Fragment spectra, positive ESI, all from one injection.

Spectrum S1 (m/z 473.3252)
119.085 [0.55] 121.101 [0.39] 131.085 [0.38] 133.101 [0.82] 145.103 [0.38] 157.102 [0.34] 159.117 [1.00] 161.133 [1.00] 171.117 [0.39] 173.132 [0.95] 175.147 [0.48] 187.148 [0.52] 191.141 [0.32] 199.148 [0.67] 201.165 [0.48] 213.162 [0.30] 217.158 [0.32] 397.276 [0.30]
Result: Ion formula C29H45O5+; adduct and structure open. tR 2.6 min.
Fragment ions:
- 119.085: C9H11+
- 121.101: C9H13+
- 131.085: C10H11+
- 133.101: C10H13+
- 159.117: C12H15+
- 161.133: C12H17+
- 171.117: C13H15+
- 173.132: C13H17+
- 175.147: C13H19+
- 187.148: C14H19+
- 199.148: C15H19+
- 217.158: C15H21O+

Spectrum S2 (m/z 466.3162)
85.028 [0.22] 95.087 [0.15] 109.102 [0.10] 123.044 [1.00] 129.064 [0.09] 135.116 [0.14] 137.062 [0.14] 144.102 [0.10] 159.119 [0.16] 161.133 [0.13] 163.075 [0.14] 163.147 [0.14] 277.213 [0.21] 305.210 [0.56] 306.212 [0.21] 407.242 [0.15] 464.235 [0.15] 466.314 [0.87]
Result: Ion formula C26H44NO6+; adduct and structure open. tR 2.6 min.
Fragment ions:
- 85.028: C4H5O2+
- 109.102: C8H13+
- 123.044: C7H7O2+
- 135.116: C10H15+
- 144.102: C7H14NO2+
- 161.133: C12H17+
- 163.075: C10H11O2+
- 163.147: C12H19+
- 305.210: C19H29O3+
- 407.242: C23H35O6+ (C3H9N lost)
- 466.314: C26H44NO6+ precursor

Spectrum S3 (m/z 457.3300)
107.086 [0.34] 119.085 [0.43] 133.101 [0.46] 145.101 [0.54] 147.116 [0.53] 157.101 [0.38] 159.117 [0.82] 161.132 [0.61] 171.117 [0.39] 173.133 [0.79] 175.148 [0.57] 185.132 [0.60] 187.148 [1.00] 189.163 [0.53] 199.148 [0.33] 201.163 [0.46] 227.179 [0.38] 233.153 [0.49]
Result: Ion formula C29H45O4+; adduct and structure open. tR 2.6 min.
Fragment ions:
- 107.086: C8H11+
- 119.085: C9H11+
- 133.101: C10H13+
- 145.101: C11H13+
- 147.116: C11H15+
- 157.101: C12H13+
- 159.117: C12H15+
- 161.132: C12H17+
- 171.117: C13H15+
- 173.133: C13H17+
- 175.148: C13H19+
- 185.132: C14H17+
- 187.148: C14H19+
- 189.163: C14H21+
- 199.148: C15H19+
- 201.163: C15H21+
- 227.179: C17H23+
- 233.153: C15H21O2+

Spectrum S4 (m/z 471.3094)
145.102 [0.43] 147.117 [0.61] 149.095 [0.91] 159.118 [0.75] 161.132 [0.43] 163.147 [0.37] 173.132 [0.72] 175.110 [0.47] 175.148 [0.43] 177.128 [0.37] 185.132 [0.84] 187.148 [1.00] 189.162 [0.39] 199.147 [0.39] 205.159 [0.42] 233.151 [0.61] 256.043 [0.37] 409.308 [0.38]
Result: Ion formula C29H43O5+; adduct and structure open. tR 2.8 min.
Fragment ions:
- 145.102: C11H13+
- 147.117: C11H15+
- 149.095: C10H13O+
- 161.132: C12H17+
- 163.147: C12H19+
- 173.132: C13H17+
- 175.148: C13H19+
- 177.128: C12H17O+
- 185.132: C14H17+
- 187.148: C14H19+
- 189.162: C14H21+
- 199.147: C15H19+
- 205.159: C14H21O+
- 409.308: C28H41O2+ (CH2O3 lost)

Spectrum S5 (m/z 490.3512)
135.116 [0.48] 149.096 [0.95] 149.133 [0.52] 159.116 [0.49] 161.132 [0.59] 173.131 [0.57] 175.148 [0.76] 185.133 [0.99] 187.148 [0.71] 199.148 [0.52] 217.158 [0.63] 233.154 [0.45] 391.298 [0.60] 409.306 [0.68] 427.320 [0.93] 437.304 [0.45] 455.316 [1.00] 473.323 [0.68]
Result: Ion formula C29H48NO5+; adduct and structure open. tR 2.8 min.
Fragment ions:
- 135.116: C10H15+
- 149.096: C10H13O+
- 149.133: C11H17+
- 159.116: C12H15+
- 161.132: C12H17+
- 173.131: C13H17+
- 175.148: C13H19+
- 185.133: C14H17+
- 187.148: C14H19+
- 199.148: C15H19+
- 217.158: C15H21O+
- 233.154: C15H21O2+
- 391.298: C28H39O+ (CH9NO4 lost)
- 427.320: C28H43O3+ (CH5NO2 lost)
- 437.304: C29H41O3+ (2 H2O + NH3 lost)
- 455.316: C29H43O4+ (H2O + NH3 lost)
- 473.323: C29H45O5+ (NH3 lost)

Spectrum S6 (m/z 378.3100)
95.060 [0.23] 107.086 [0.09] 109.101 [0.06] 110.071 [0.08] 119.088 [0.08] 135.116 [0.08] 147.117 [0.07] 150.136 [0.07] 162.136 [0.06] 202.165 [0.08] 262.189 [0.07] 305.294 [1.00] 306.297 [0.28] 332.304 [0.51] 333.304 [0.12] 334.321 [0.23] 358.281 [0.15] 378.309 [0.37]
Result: Ion C22H40N3O2+, likely [M+H]+ of C22H39N3O2; structure open. Class: Carboxylic acids and derivatives. tR 2.9 min.
Fragment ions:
- 95.060: C5H7N2+
- 107.086: C8H11+
- 109.101: C8H13+
- 110.071: C5H8N3+
- 135.116: C10H15+
- 147.117: C11H15+
- 305.294: C20H37N2+ (C2H3NO2 lost)
- 332.304: C21H38N3+ (CH2O2 lost)
- 334.321: C21H40N3+ (CO2 lost)
- 378.309: C22H40N3O2+ precursor
Candidates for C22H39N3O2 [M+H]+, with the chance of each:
- CCCCCCCCCCCCCCCC1NC(C(=O)O)Cc2[nH]cnc21 (in silico) 19%
- something else 81%

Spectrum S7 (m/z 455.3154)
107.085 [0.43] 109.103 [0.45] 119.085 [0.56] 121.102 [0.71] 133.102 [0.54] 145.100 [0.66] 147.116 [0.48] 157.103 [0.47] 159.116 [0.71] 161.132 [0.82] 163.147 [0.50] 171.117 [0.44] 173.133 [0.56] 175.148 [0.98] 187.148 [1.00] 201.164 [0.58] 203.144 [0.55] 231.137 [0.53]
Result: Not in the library, but it fragments like a known compound (C=C(C)C1CCC2(C(=O)O)CCC3(C)C(CCC4C5(C)CCC(=O)C(C)(C)C5C(O)CC43C)C12) offset by -16.0313 = -CH4. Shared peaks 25, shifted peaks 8. So [M+H]+ of C29H42O4. The link is tentative. tR 2.9 min.
Fragment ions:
- 107.085: C8H11+
- 119.085: C9H11+
- 121.102: C9H13+
- 133.102: C10H13+
- 161.132: C12H17+
- 163.147: C12H19+
- 171.117: C13H15+
- 173.133: C13H17+
- 175.148: C13H19+
- 187.148: C14H19+
- 201.164: C15H21+

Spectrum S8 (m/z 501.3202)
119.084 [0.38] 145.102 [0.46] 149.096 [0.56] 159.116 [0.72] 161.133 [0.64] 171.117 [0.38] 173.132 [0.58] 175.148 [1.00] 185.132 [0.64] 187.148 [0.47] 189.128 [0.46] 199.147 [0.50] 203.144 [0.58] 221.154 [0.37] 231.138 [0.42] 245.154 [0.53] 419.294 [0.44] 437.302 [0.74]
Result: Ion formula C30H45O6+; adduct and structure open. tR 2.9 min.
Fragment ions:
- 145.102: C11H13+
- 149.096: C10H13O+
- 159.116: C12H15+
- 161.133: C12H17+
- 171.117: C13H15+
- 173.132: C13H17+
- 175.148: C13H19+
- 185.132: C14H17+
- 187.148: C14H19+
- 189.128: C13H17O+
- 199.147: C15H19+
- 203.144: C14H19O+
- 221.154: C14H21O2+
- 231.138: C15H19O2+
- 245.154: C16H21O2+
- 419.294: C29H39O2+ (CH6O4 lost)
- 437.302: C29H41O3+ (CH2O2 + H2O lost)

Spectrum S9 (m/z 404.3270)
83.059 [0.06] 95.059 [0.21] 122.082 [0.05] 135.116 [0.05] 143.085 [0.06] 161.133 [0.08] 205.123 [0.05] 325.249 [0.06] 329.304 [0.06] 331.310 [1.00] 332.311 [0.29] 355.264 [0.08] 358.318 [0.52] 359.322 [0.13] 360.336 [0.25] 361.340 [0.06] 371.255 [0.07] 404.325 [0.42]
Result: Ion C24H42N3O2+, likely [M+H]+ of C24H41N3O2; structure open. Class: Carboxylic acids and derivatives. tR 3.0 min.
Fragment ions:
- 83.059: C4H7N2+
- 95.059: C5H7N2+
- 135.116: C10H15+
- 143.085: C11H11+
- 205.123: C13H17O2+
- 331.310: C22H39N2+ (C2H3NO2 lost)
- 360.336: C23H42N3+ (CO2 lost)
- 404.325: C24H42N3O2+ precursor
Candidates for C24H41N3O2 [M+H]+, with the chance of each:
- CCCCCCCCC=CCCCCCCCC1NC(C(=O)O)Cc2[nH]cnc21 (in silico) 20%
- something else 80%

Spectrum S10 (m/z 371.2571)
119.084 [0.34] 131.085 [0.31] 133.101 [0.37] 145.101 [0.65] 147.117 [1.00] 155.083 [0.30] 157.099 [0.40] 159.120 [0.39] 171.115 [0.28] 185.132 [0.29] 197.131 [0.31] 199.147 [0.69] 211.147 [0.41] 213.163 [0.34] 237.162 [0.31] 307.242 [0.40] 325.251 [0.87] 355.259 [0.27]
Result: Ion formula C24H35O3+; adduct and structure open. Class: Steroids and steroid derivatives. tR 3.0 min.
Fragment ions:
- 131.085: C10H11+
- 133.101: C10H13+
- 145.101: C11H13+
- 147.117: C11H15+
- 185.132: C14H17+
- 197.131: C15H17+
- 199.147: C15H19+
- 211.147: C16H19+
- 213.163: C16H21+
- 237.162: C18H21+
- 307.242: C23H31+ (CH2O2 + H2O lost)
- 325.251: C23H33O+ (CH2O2 lost)

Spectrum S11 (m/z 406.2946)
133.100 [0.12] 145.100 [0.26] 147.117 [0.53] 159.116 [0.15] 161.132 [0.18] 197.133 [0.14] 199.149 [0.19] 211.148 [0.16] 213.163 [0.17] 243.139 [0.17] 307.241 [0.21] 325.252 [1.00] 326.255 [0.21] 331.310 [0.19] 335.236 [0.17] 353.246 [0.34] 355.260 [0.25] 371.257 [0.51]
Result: Ion C24H40NO4+, likely [M+NH4]+ of C24H36O4; structure open. Class: Steroids and steroid derivatives. tR 3.1 min.
Fragment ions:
- 133.100: C10H13+
- 145.100: C11H13+
- 147.117: C11H15+
- 159.116: C12H15+
- 161.132: C12H17+
- 197.133: C15H17+
- 199.149: C15H19+
- 211.148: C16H19+
- 213.163: C16H21+
- 307.241: C23H31+ (CH9NO4 lost)
- 325.252: C23H33O+ (CH7NO3 lost)
- 335.236: C24H31O+ (H9NO3 lost)
- 353.246: C24H33O2+ (2 H2O + NH3 lost)
- 371.257: C24H35O3+ (H2O + NH3 lost)
Candidates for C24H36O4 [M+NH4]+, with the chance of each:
- 3,12-Diketocholanic acid, CC(CCC(=O)O)C1CCC2C3CCC4CC(=O)CCC4(C)C3CC(=O)C12C 45%
- 3,7-Diketocholanic acid, CC(CCC(=O)O)C1CCC2C3C(=O)CC4CC(=O)CCC4(C)C3CCC12C 7%
- something else 48%

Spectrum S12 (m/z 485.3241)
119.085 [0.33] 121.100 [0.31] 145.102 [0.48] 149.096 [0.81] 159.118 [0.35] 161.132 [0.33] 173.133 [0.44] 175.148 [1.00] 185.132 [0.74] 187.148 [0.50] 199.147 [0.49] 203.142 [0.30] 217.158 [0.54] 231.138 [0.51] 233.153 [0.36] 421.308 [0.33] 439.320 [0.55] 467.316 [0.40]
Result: Ion C30H45O5+, likely [M+H]+ of C30H44O5; structure open. Class: Prenol lipids. tR 3.1 min.
Fragment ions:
- 119.085: C9H11+
- 145.102: C11H13+
- 149.096: C10H13O+
- 159.118: C12H15+
- 161.132: C12H17+
- 175.148: C13H19+
- 185.132: C14H17+
- 187.148: C14H19+
- 199.147: C15H19+
- 203.142: C14H19O+
- 217.158: C15H21O+
- 231.138: C15H19O2+
- 233.153: C15H21O2+
- 421.308: C29H41O2+ (CH2O2 + H2O lost)
- 439.320: C29H43O3+ (CH2O2 lost)
- 467.316: C30H43O4+ (H2O lost)

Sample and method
Sample origin: Mus musculus
Mass spectrometer: impact
Sample: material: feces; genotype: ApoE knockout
Data set: ApoE-Knockout Mice Hypoxia Antibiotics
